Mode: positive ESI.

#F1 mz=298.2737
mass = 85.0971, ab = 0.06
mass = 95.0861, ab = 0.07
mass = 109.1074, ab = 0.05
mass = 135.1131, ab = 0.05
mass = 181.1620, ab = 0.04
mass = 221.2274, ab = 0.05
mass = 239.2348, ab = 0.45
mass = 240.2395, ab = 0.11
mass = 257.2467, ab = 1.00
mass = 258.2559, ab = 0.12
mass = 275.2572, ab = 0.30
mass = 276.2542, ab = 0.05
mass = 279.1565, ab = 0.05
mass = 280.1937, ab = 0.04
The ion is C18H36NO2+. (p = 0.95). Observed at 7.7 min.
Peak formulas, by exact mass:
  m/z 95.0861 C7H11+
  m/z 221.2274 C16H29+ (C2H7NO2 lost)
  m/z 239.2348 C16H31O+ (C2H5NO lost)
  m/z 257.2467 C16H33O2+ (C2H3N lost)

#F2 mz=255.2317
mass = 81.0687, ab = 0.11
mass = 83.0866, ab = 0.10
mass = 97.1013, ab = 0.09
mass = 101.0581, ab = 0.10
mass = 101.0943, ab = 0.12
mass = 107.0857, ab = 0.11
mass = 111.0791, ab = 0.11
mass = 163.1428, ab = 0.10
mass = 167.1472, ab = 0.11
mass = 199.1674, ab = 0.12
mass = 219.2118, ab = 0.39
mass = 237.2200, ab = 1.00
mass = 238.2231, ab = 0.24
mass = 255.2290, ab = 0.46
The ion is C16H31O2+. (p = 1.00). Observed at 3.2 min.
Peak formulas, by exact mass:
  m/z 81.0687 C6H9+ (C10H22O2 lost)
  m/z 83.0866 C6H11+ (C10H20O2 lost)
  m/z 97.1013 C7H13+ (C9H18O2 lost)
  m/z 107.0857 C8H11+ (C8H20O2 lost)
  m/z 111.0791 C7H11O+ (C9H20O lost)
  m/z 199.1674 C12H23O2+ (C4H8 lost)
  m/z 219.2118 C16H27+ (2 H2O lost)
  m/z 237.2200 C16H29O+ (H2O lost)
  m/z 255.2290 precursor

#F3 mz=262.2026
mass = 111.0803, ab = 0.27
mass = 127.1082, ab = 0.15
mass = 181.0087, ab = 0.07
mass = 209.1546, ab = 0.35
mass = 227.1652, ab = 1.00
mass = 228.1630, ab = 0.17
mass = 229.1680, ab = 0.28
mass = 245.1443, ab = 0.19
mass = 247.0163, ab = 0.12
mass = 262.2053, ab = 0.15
Likely formula C13H24O4 ([M+NH4]+, ion C13H28NO4+). (p = 0.94). Observed at 2.9 min.
Peak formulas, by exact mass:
  m/z 111.0803 C7H11O+ (C6H17NO3 lost)
  m/z 209.1546 C13H21O2+ (2 H2O + NH3 lost)
  m/z 227.1652 C13H23O3+ (H2O + NH3 lost)

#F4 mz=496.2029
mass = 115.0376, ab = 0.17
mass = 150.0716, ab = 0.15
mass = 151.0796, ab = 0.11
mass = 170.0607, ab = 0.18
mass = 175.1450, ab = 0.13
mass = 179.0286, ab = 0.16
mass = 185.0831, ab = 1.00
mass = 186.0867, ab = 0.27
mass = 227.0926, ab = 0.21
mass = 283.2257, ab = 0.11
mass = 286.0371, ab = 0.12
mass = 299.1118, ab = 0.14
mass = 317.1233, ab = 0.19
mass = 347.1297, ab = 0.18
The ion is C20H34NO13+. (p = 0.97). Observed at 2.3 min.
Peak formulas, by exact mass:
  m/z 115.0376 C5H7O3+
  m/z 170.0607 C11H8NO+
  m/z 227.0926 C11H15O5+
  m/z 283.2257 C17H31O3+
  m/z 299.1118 C14H19O7+ (C6H15NO6 lost)
  m/z 317.1233 C14H21O8+ (C6H13NO5 lost)

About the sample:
MS platform: maXis
Study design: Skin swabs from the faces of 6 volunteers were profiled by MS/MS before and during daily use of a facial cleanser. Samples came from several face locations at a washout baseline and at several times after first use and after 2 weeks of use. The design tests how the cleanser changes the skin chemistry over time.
Sample: run type: blank
Data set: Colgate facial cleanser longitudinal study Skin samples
